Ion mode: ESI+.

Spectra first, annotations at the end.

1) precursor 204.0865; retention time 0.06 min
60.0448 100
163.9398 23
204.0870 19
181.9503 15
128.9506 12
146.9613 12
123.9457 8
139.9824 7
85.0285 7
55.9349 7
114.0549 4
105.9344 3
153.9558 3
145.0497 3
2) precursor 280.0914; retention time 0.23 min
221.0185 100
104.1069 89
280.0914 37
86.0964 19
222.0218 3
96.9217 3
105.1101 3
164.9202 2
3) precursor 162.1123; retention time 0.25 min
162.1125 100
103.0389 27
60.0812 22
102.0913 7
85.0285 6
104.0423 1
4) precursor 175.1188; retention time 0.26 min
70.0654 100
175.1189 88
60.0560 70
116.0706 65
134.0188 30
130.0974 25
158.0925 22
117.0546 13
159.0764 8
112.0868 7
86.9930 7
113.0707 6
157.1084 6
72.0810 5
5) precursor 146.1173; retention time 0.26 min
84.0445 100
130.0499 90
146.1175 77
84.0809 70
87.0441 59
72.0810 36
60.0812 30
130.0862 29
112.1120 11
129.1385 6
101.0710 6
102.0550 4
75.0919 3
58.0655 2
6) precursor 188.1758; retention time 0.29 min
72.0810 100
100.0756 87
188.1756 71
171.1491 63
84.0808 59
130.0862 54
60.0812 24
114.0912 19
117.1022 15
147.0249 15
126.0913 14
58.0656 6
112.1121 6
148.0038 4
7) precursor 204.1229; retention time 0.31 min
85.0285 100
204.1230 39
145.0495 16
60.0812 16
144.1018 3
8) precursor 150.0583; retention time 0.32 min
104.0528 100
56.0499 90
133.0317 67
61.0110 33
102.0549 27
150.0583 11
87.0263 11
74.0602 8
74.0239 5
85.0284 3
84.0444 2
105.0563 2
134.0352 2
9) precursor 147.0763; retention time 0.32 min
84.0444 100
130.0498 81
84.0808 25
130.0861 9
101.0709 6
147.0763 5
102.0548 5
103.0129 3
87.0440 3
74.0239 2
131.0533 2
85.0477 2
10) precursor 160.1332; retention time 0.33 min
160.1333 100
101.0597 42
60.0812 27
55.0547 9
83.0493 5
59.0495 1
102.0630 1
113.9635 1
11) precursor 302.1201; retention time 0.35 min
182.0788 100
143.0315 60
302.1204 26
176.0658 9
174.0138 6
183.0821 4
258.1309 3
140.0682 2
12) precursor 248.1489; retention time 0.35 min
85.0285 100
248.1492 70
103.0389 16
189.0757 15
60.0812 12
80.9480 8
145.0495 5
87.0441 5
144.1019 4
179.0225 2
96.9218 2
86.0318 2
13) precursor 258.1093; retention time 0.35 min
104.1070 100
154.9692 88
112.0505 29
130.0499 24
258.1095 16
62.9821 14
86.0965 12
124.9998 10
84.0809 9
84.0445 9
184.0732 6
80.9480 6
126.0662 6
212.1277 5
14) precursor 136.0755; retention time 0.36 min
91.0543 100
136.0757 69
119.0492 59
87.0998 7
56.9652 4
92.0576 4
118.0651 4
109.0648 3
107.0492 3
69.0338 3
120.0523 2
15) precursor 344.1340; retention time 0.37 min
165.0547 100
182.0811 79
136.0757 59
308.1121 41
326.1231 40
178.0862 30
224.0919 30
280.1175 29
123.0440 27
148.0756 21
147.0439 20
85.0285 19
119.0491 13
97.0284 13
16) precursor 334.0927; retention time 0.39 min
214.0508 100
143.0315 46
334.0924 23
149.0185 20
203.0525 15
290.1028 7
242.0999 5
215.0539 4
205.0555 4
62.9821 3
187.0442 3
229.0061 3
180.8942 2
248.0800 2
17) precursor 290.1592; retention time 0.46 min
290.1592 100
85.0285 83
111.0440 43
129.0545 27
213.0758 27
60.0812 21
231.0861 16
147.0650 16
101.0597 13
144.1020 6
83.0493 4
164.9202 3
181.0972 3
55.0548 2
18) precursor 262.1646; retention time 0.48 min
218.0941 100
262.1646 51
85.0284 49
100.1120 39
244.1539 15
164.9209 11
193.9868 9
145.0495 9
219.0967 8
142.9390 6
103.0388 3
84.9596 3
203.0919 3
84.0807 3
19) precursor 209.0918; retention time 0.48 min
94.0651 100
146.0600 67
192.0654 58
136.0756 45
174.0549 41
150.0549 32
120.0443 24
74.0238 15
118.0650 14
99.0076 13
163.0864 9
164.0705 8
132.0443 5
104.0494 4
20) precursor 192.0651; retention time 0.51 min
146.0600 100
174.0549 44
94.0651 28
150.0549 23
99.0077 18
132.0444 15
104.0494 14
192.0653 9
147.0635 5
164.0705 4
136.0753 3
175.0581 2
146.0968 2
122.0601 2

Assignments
1 (204.0865): Composition C8H14NO5+; not identified further. This ion alone may not settle the call.
Peaks:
204.0870 C8H14NO5+ precursor
114.0549 C5H8NO2+ (loss of C3H6O3)
85.0285 C4H5O2+ (loss of C4H9NO3)
60.0448 C2H6NO+ (loss of C6H8O4)
2 (280.0914): [M+Na]+ of C8H20NO6P: Glycero-3-phosphocholine, C[N+](C)(C)CCOP(=O)([O-])OCC(O)CO.
Peaks:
280.0914 C8H20NNaO6P+ precursor
221.0185 C5H11NaO6P+ from *CCOP(=O)([O-])OCC(O)CO
104.1069 C5H14NO+ choline
86.0964 C5H12N+ (loss of C3H8NaO6P)
Possible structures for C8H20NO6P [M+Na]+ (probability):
Glycero-3-phosphocholine, C[N+](C)(C)CCOP(=O)([O-])OCC(O)CO (0.98)
other (0.02)
3 (162.1123): Composition C7H16NO3+; not identified further.
Peaks:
162.1125 C7H16NO3+ precursor
103.0389 C4H7O3+ (loss of C3H9N)
102.0913 C5H12NO+ (loss of C2H4O2)
85.0285 C4H5O2+ (loss of C3H11NO)
60.0812 C3H10N+ (loss of C4H6O3)
4 (175.1188): Arginine, C6H14N4O2, [M+H]+, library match (level 2). SMILES N=C(N)NCCCC(N)C(=O)O.
Peaks:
175.1189 C6H15N4O2+ precursor
158.0925 C6H12N3O2+ (loss of NH3)
157.1084 C6H13N4O+ (loss of H2O)
130.0974 C5H12N3O+ (loss of CH3NO)
116.0706 C5H10NO2+ from *CCCC(N)C(=O)O
113.0707 C5H9N2O+ (loss of CH6N2O)
112.0868 C5H10N3+ (loss of CH5NO2)
72.0810 C4H10N+ (loss of C2H5N3O2)
70.0654 C4H8N+ (loss of C2H7N3O2)
5 (146.1173): Composition C7H16NO2+; not identified further.
Peaks:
146.1175 C7H16NO2+ precursor
130.0862 C6H12NO2+ (loss of CH4)
87.0441 C4H7O2+ (loss of C3H9N)
84.0809 C5H10N+ (loss of C2H6O2)
84.0445 C4H6NO+ (loss of C3H10O)
72.0810 C4H10N+ (loss of C3H6O2)
60.0812 C3H10N+ (loss of C4H6O2)
6 (188.1758): Formula C9H21N3O, ion [M+H]+. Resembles N1-Acetylspermidine (CC(=O)NCCCNCCCCN) but not peak for peak; possibly an isomer.
Peaks:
188.1756 C9H22N3O+ precursor
171.1491 C9H19N2O+ (loss of NH3)
117.1022 C5H13N2O+ (loss of C4H9N)
114.0912 C6H12NO+ (loss of C3H10N2)
112.1121 C7H14N+ (loss of C2H8N2O)
100.0756 C5H10NO+ (loss of C4H12N2)
84.0808 C5H10N+ (loss of C4H12N2O)
72.0810 C4H10N+ (loss of C5H12N2O)
58.0656 C3H8N+ (loss of C6H14N2O)
7 (204.1229): Composition C9H18NO4+; not identified further. Class: Carboxylic acids and derivatives.
Peaks:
204.1230 C9H18NO4+ precursor
145.0495 C6H9O4+ (loss of C3H9N)
85.0285 C4H5O2+ (loss of C5H13NO2)
60.0812 C3H10N+ (loss of C6H8O4)
8 (150.0583): [M+H]+ of Methionine (C5H11NO2S); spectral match. CSCCC(N)C(=O)O.
Peaks:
150.0583 C5H12NO2S+ precursor
133.0317 C5H9O2S+ (loss of NH3)
104.0528 C4H10NS+ (loss of CH2O2)
102.0549 C4H8NO2+ (loss of CH4S)
87.0263 C4H7S+ (loss of CH5NO2)
85.0284 C4H5O2+ (loss of CH7NS)
84.0444 C4H6NO+ (loss of CH6OS)
74.0602 C3H8NO+ (loss of C2H4OS)
74.0239 C2H4NO2+ (loss of C3H8S)
61.0110 C2H5S+ (loss of C3H7NO2)
56.0499 C3H6N+ (loss of C2H6O2S)
9 (147.0763): Level 2: Glutamine | C5H10N2O3 | [M+H]+ | NC(=O)CCC(N)C(=O)O.
Peaks:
147.0763 C5H11N2O3+ precursor
130.0498 C5H8NO3+ (loss of NH3)
102.0548 C4H8NO2+ (loss of CH3NO)
101.0709 C4H9N2O+ (loss of CH2O2)
84.0444 C4H6NO+ (loss of CH5NO2)
10 (160.1332): Composition C8H18NO2+; not identified further.
Peaks:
160.1333 C8H18NO2+ precursor
101.0597 C5H9O2+ (loss of C3H9N)
83.0493 C5H7O+ (loss of C3H11NO)
60.0812 C3H10N+ (loss of C5H8O2)
55.0547 C4H7+ (loss of C4H11NO2)
11 (302.1201): C11H21NO7, [M+Na]+: C(O)(C(C=O)NC(C(=O)O)C(C)C)C(O)C(O)CO or an isomer (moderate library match).
Peaks:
302.1204 C11H21NNaO7+ precursor
258.1309 C10H21NNaO5+ (loss of CO2)
182.0788 C7H13NNaO3+ (loss of C4H8O4)
143.0315 C4H8NaO4+ (loss of C7H13NO3)
12 (248.1489): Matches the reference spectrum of CAR 4:0;O: C11H21NO5, ion [M+H]+.
Peaks:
248.1492 C11H22NO5+ precursor
189.0757 C8H13O5+ (loss of C3H9N)
144.1019 C7H14NO2+ (loss of C4H8O3)
103.0389 C4H7O3+ (loss of C7H15NO2)
85.0285 C4H5O2+ (loss of C7H17NO3)
60.0812 C3H10N+ (loss of C8H12O5)
13 (258.1093): Composition C8H21NO6P+; not identified further.
Peaks:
258.1095 C8H21NO6P+ precursor
184.0732 C5H15NO4P+ (loss of C3H6O2)
130.0499 C5H8NO3+ (loss of C3H13O3P)
124.9998 C2H6O4P+ (loss of C6H15NO2)
104.1070 C5H14NO+ (loss of C3H7O5P)
86.0965 C5H12N+ (loss of C3H9O6P)
84.0809 C5H10N+ (loss of C3H11O6P)
84.0445 C4H6NO+ (loss of C4H15O5P)
14 (136.0755): Composition C8H10NO+; not identified further.
Peaks:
136.0757 C8H10NO+ precursor
119.0492 C8H7O+ (loss of NH3)
91.0543 C7H7+ (loss of CH3NO)
15 (344.1340): Composition C15H22NO8+; not identified further.
Peaks:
326.1231 C15H20NO7+ (loss of H2O)
308.1121 C15H18NO6+ (loss of 2 H2O)
280.1175 C14H18NO5+ (loss of CH2O2 + H2O)
224.0919 C11H14NO4+ (loss of C4H8O4)
182.0811 C9H12NO3+ (loss of C6H10O5)
178.0862 C10H12NO2+ (loss of C5H10O6)
165.0547 C9H9O3+ (loss of C6H13NO5)
148.0756 C9H10NO+ (loss of C6H12O7)
147.0439 C9H7O2+ (loss of C6H15NO6)
136.0757 C8H10NO+
123.0440 C7H7O2+
119.0491 C8H7O+
97.0284 C5H5O2+
85.0285 C4H5O2+
16 (334.0927): Ion C11H21NNaO7S+, likely [M+Na]+ of C11H21NO7S; structure open.
Peaks:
334.0924 C11H21NNaO7S+ precursor
290.1028 C10H21NNaO5S+ (loss of CO2)
242.0999 C9H17NNaO5+ (loss of C2H4O2S)
214.0508 C7H13NNaO3S+ (loss of C4H8O4)
203.0525 C6H12NaO6+ (loss of C5H9NOS)
143.0315 C4H8NaO4+ (loss of C7H13NO3S)
Possible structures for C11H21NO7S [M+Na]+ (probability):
CSCCC(NC(C=O)C(O)C(O)C(O)CO)C(=O)O (in silico) (0.12)
other (0.88)
17 (290.1592): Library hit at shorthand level: CAR 6:1;O2 | C13H23NO6 | [M+H]+.
Peaks:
290.1592 C13H24NO6+ precursor
231.0861 C10H15O6+ (loss of C3H9N)
213.0758 C10H13O5+ (loss of C3H11NO)
144.1020 C7H14NO2+ (loss of C6H10O4)
129.0545 C6H9O3+ (loss of C7H15NO3)
111.0440 C6H7O2+ (loss of C7H17NO4)
101.0597 C5H9O2+ (loss of C8H15NO4)
85.0285 C4H5O2+
83.0493 C5H7O+
60.0812 C3H10N+
55.0548 C4H7+
18 (262.1646): Lipid: CAR 5:0;O (C12H23NO5, [M+H]+).
Peaks:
262.1646 C12H24NO5+ precursor
244.1539 C12H22NO4+ (loss of H2O)
145.0495 C6H9O4+ (loss of C6H15NO)
100.1120 C6H14N+ (loss of C6H10O5)
85.0284 C4H5O2+ (loss of C8H19NO3)
19 (209.0918): [M+H]+ of Kynurenine (C10H12N2O3); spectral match. Nc1ccccc1C(=O)CC(N)C(=O)O.
Peaks:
192.0654 C10H10NO3+ (loss of NH3)
174.0549 C10H8NO2+ (loss of H2O + NH3)
164.0705 C9H10NO2+ (loss of CH3NO)
163.0864 C9H11N2O+ (loss of CH2O2)
150.0549 C8H8NO2+ (loss of C2H5NO)
146.0600 C9H8NO+ (loss of CH5NO2)
136.0756 C8H10NO+ from *CC(=O)c1ccccc1N
132.0443 C8H6NO+ (loss of C2H7NO2)
120.0443 C7H6NO+ from *C(=O)c1ccccc1N
118.0650 C8H8N+ (loss of C2H5NO3)
104.0494 C7H6N+ (loss of C3H7NO3)
99.0076 C4H3O3+ (loss of C6H10N2)
94.0651 C6H8N+ from *c1ccccc1N
74.0238 C2H4NO2+ (loss of C8H9NO)
20 (192.0651): Composition C10H10NO3+; not identified further. Possibly formed in the source.
Peaks:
192.0653 C10H10NO3+ precursor
174.0549 C10H8NO2+ (loss of H2O)
150.0549 C8H8NO2+ (loss of C2H2O)
146.0600 C9H8NO+ (loss of CH2O2)
132.0444 C8H6NO+ (loss of C2H4O2)
104.0494 C7H6N+ (loss of C3H4O3)
99.0077 C4H3O3+ (loss of C6H7N)
94.0651 C6H8N+ (loss of C4H2O3)
